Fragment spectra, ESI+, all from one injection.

{"id": 1, "precursor": 186.2212, "chargeState": "1+", "peakList": [[41.0388, 11, "C3H5+"], [57.0696, 23, "C4H9+"], [74.0966, 18, "C4H12N+"], [128.1441, 3], [130.1585, 38, "C8H20N+ (C4H8 lost)"], [186.2210, 100, "C12H28N+ precursor"]]}
Result: The ion is C12H28N+. Class: Organonitrogen compounds.

{"id": 2, "precursor": 108.0807, "chargeState": "1+", "peakList": [[41.0391, 5, "C3H5+ (C4H5N lost)"], [42.0330, 4, "C2H4N+ (C5H6 lost)"], [53.0394, 1], [62.9293, 5], [62.9991, 2], [65.0378, 7, "C5H5+ (C2H5N lost)"], [66.0460, 2], [67.0546, 20, "C5H7+ (C2H3N lost)"], [80.0488, 8, "C5H6N+ (C2H4 lost)"], [81.0562, 3], [91.0545, 3], [92.0493, 18, "C6H6N+ (CH4 lost)"], [93.0569, 6, "C6H7N+•"], [108.0803, 100, "C7H10N+ precursor"]]}
Result: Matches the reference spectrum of 2,6-Dimethylpyridine. Formula C7H9N, ion [M+H]+, structure Cc1cccc(C)n1. Class: Organoheterocyclic compounds / Pyridines and derivatives.

{"id": 3, "precursor": 186.2212, "chargeState": "1+", "peakList": [[41.0386, 25], [57.0701, 65, "C4H9+ (*CCCC)"], [74.0962, 6, "C4H12N+"], [86.0977, 3], [128.1412, 5], [130.1585, 63, "C8H20N+ (*N(CCCC)CCCC)"], [186.2202, 100, "C12H28N+ precursor"]]}
Result: Level 2: Tributylamine | C12H27N | [M+H]+ | CCCCN(CCCC)CCCC.

{"id": 4, "precursor": 186.2212, "chargeState": "1+", "peakList": [[41.0392, 11, "C3H5+"], [44.0505, 2], [57.0699, 28, "C4H9+"], [74.0966, 19, "C4H12N+"], [98.0589, 3], [98.9843, 2], [128.1435, 9, "C8H18N+ (C4H10 lost)"], [130.0454, 2], [130.1586, 36, "C8H20N+ (C4H8 lost)"], [141.0643, 2], [186.2204, 100, "C12H28N+ precursor"]]}
Result: The ion is C12H28N+. Class: Organonitrogen compounds.

{"id": 5, "precursor": 100.1122, "chargeState": "1+", "peakList": [[41.0387, 9, "C3H5+ (C3H9N lost)"], [42.0337, 5, "C2H4N+ (C4H10 lost)"], [44.0497, 100, "C2H6N+ (C4H8 lost)"], [45.0336, 5], [55.0538, 64, "C4H7+ (C2H7N lost)"], [56.0484, 11, "C3H6N+ (C3H8 lost)"], [58.0290, 92], [58.0651, 8, "C3H8N+ (C3H6 lost)"], [67.9349, 6], [69.0334, 5], [71.9287, 29], [72.0814, 81, "C4H10N+ (C2H4 lost)"], [72.9370, 20], [83.0845, 14, "C6H11+ (NH3 lost)"], [98.0590, 7], [100.1118, 31, "C6H14N+ precursor"]]}
Result: Ion C6H14N+, likely [M+H]+ of C6H13N; structure open.
Structure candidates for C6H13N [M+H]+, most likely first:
CC1CCCCN1 0.13
Cyclohexylamine, NC1CCCCC1 0.06
2,5-dimethylpyrrolidine, CC1CCC(C)N1 0.03
other 0.78

{"id": 6, "precursor": 118.1227, "chargeState": "1+", "peakList": [[42.0338, 5], [44.0499, 100, "C2H6N+ (C4H10O lost)"], [45.0340, 48, "C2H5O+ (C4H11N lost)"], [46.0658, 11, "C2H8N+ (C4H8O lost)"], [55.9339, 4], [58.0656, 27, "C3H8N+ (C3H8O lost)"], [59.0728, 18], [67.9355, 4], [72.0810, 81, "C4H10N+ (C2H6O lost)"], [72.9376, 4], [74.0964, 29, "C4H12N+ (C2H4O lost)"], [100.1122, 65, "C6H14N+ (H2O lost)"], [118.1224, 33, "C6H16NO+ precursor"]]}
Result: Putatively N,N-Diethylethanolamine (C6H15NO, [M+H]+): CCN(CC)CCO. Class: Organic nitrogen compounds > Organonitrogen compounds.

{"id": 7, "precursor": 108.0807, "chargeState": "1+", "peakList": [[41.0382, 17, "C3H5+ (C4H5N lost)"], [42.0340, 5, "C2H4N+ (C5H6 lost)"], [46.0002, 1], [55.0419, 4], [65.0386, 23, "C5H5+ (C2H5N lost)"], [67.0544, 14, "C5H7+ (C2H3N lost)"], [68.0490, 1], [80.0492, 5, "C5H6N+ (C2H4 lost)"], [81.0562, 8], [91.0532, 3], [92.0491, 19, "C6H6N+ (CH4 lost)"], [93.0558, 6], [106.0647, 12], [108.0806, 100, "C7H10N+ precursor"]]}
Result: [M+H]+ of 2,6-Dimethylpyridine (C7H9N); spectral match. Cc1cccc(C)n1. Class: Pyridines and derivatives.

{"id": 8, "precursor": 100.1122, "chargeState": "1+", "peakList": [[41.0389, 18, "C3H5+ (C3H9N lost)"], [44.0499, 100, "C2H6N+ (C4H8 lost)"], [55.0544, 33, "C4H7+ (C2H7N lost)"], [55.9342, 5], [57.0567, 6], [58.0291, 80], [58.0645, 7, "C3H8N+ (C3H6 lost)"], [69.0337, 6], [70.0293, 5], [71.9285, 17], [71.9533, 4], [72.0438, 5], [72.0806, 26, "C4H10N+ (C2H4 lost)"], [72.9368, 18], [82.0648, 7], [83.0855, 21, "C6H11+ (NH3 lost)"], [98.0594, 6], [100.1113, 20, "C6H14N+ precursor"]]}
Result: Ion C6H14N+, likely [M+H]+ of C6H13N; structure open.
Structure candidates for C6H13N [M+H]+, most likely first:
CC1CCCCN1 0.13
Cyclohexylamine, NC1CCCCC1 0.06
2,5-dimethylpyrrolidine, CC1CCC(C)N1 0.03
other 0.78

{"id": 9, "precursor": 118.1227, "chargeState": "1+", "peakList": [[44.0499, 100, "C2H6N+ (C4H10O lost)"], [45.0341, 42, "C2H5O+ (C4H11N lost)"], [46.0650, 6, "C2H8N+ (C4H8O lost)"], [58.0649, 17, "C3H8N+ (C3H8O lost)"], [59.0727, 19], [72.0807, 74, "C4H10N+ (C2H6O lost)"], [74.0963, 23, "C4H12N+ (C2H4O lost)"], [100.1118, 68, "C6H14N+ (H2O lost)"], [118.1224, 38, "C6H16NO+ precursor"]]}
Result: [M+H]+ of N,N-Diethylethanolamine (C6H15NO); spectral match. CCN(CC)CCO. (Organic nitrogen compounds / Organonitrogen compounds).

{"id": 10, "precursor": 186.2212, "chargeState": "1+", "peakList": [[41.0389, 15, "C3H5+"], [57.0698, 47, "C4H9+"], [72.0835, 3], [74.0964, 14, "C4H12N+"], [97.0626, 3], [128.1419, 6], [130.1581, 58, "C8H20N+ (C4H8 lost)"], [131.1626, 3], [186.2206, 100, "C12H28N+ precursor"]]}
Result: The ion is C12H28N+. Class: Organonitrogen compounds.

{"id": 11, "precursor": 186.2212, "chargeState": "1+", "peakList": [[41.0384, 9, "C3H5+"], [57.0700, 38, "C4H9+"], [59.0492, 4], [74.0955, 14, "C4H12N+"], [128.1416, 6], [130.1580, 51, "C8H20N+ (C4H8 lost)"], [142.1612, 4], [186.2205, 100, "C12H28N+ precursor"]]}
Result: The ion is C12H28N+. Class: Organonitrogen compounds.

{"id": 12, "precursor": 118.1227, "chargeState": "1+", "peakList": [[42.0335, 4], [44.0498, 100, "C2H6N+ (C4H10O lost)"], [45.0339, 42, "C2H5O+ (C4H11N lost)"], [46.0645, 10, "C2H8N+ (C4H8O lost)"], [58.0652, 20, "C3H8N+ (C3H8O lost)"], [59.0727, 18], [67.9343, 5], [72.0806, 97, "C4H10N+ (C2H6O lost)"], [74.0965, 39, "C4H12N+ (C2H4O lost)"], [100.1116, 40, "C6H14N+ (H2O lost)"], [118.1212, 22, "C6H16NO+ precursor"]]}
Result: C6H15NO, seen as [M+H]+. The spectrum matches N,N-Diethylethanolamine, CCN(CC)CCO (MSI level 2). Belongs to Organic nitrogen compounds > Organonitrogen compounds.

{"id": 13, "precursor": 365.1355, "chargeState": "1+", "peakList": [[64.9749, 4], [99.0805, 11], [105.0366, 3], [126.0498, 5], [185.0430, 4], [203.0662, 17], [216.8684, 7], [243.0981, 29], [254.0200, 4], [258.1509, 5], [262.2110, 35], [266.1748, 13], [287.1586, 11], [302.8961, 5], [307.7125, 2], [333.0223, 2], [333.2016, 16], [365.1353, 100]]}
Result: Unassigned.

{"id": 14, "precursor": 108.0807, "chargeState": "1+", "peakList": [[41.0392, 11, "C3H5+ (C4H5N lost)"], [51.0221, 2], [53.0401, 3], [63.9258, 2], [65.0385, 22, "C5H5+ (C2H5N lost)"], [67.0546, 37, "C5H7+ (C2H3N lost)"], [79.0534, 5, "C6H7+ (CH3N lost)"], [80.0472, 7], [92.0497, 17, "C6H6N+ (CH4 lost)"], [93.0574, 4, "C6H7N+•"], [108.0802, 100, "C7H10N+ precursor"]]}
Result: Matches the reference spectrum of 2,6-Dimethylpyridine. Formula C7H9N, ion [M+H]+, structure Cc1cccc(C)n1. (Organoheterocyclic compounds > Pyridines and derivatives).

{"id": 15, "precursor": 108.0807, "chargeState": "1+", "peakList": [[41.0386, 13, "C3H5+ (C4H5N lost)"], [42.0341, 4, "C2H4N+ (C5H6 lost)"], [54.0340, 2, "C3H4N+ (C4H6 lost)"], [62.9981, 1], [65.0387, 7, "C5H5+ (C2H5N lost)"], [67.0549, 20, "C5H7+ (C2H3N lost)"], [79.0535, 6, "C6H7+ (CH3N lost)"], [80.0477, 2], [81.0703, 4, "C6H9+ (HCN lost)"], [91.0540, 2, "C7H7+ (NH3 lost)"], [92.0541, 3], [108.0804, 100, "C7H10N+ precursor"]]}
Result: The ion is C7H10N+. Class: Pyridines and derivatives.

{"id": 16, "precursor": 102.1278, "chargeState": "1+", "peakList": [[41.0387, 10, "C3H5+ (C3H11N lost)"], [44.0501, 22, "C2H6N+ (C4H10 lost)"], [46.0655, 41, "C2H8N+ (C4H8 lost)"], [57.0704, 10, "C4H9+ (C2H7N lost)"], [58.0653, 100, "C3H8N+ (C3H8 lost)"], [72.0804, 16, "C4H10N+ (C2H6 lost)"], [74.0969, 52, "C4H12N+ (C2H4 lost)"], [87.0658, 12], [102.1273, 48, "C6H16N+ precursor"]]}
Result: The ion is C6H16N+. Class: Organonitrogen compounds.

{"id": 17, "precursor": 100.1122, "chargeState": "1+", "peakList": [[41.0382, 13, "C3H5+ (C3H9N lost)"], [44.0500, 100, "C2H6N+ (C4H8 lost)"], [53.0383, 9, "C4H5+ (C2H9N lost)"], [55.0541, 26, "C4H7+ (C2H7N lost)"], [55.9341, 9], [58.0285, 53], [69.0338, 7], [70.0639, 17], [71.9297, 49], [71.9493, 7], [72.0810, 44, "C4H10N+ (C2H4 lost)"], [72.9358, 21], [83.0843, 13], [100.1114, 20, "C6H14N+ precursor"]]}
Result: Ion C6H14N+, likely [M+H]+ of C6H13N; structure open.
Structure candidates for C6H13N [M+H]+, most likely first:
CC1CCCCN1 0.13
Cyclohexylamine, NC1CCCCC1 0.06
2,5-dimethylpyrrolidine, CC1CCC(C)N1 0.03
other 0.78

{"id": 18, "precursor": 118.1227, "chargeState": "1+", "peakList": [[42.0338, 5], [43.0536, 4], [44.0499, 100, "C2H6N+ (C4H10O lost)"], [45.0340, 61, "C2H5O+ (C4H11N lost)"], [57.0583, 7], [58.0652, 30, "C3H8N+ (C3H8O lost)"], [59.0736, 25], [71.9292, 6], [72.0811, 91, "C4H10N+ (C2H6O lost)"], [72.9372, 4], [74.0962, 37, "C4H12N+ (C2H4O lost)"], [88.0751, 9], [100.0750, 4], [100.1126, 57, "C6H14N+ (H2O lost)"], [118.1227, 44, "C6H16NO+ precursor"]]}
Result: N,N-Diethylethanolamine, C6H15NO, [M+H]+, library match (level 2). SMILES CCN(CC)CCO. Class: Organic nitrogen compounds / Organonitrogen compounds.

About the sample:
Species: Homo sapiens
Acquired on: 6545 Q-TOF LC/MS
Dataset: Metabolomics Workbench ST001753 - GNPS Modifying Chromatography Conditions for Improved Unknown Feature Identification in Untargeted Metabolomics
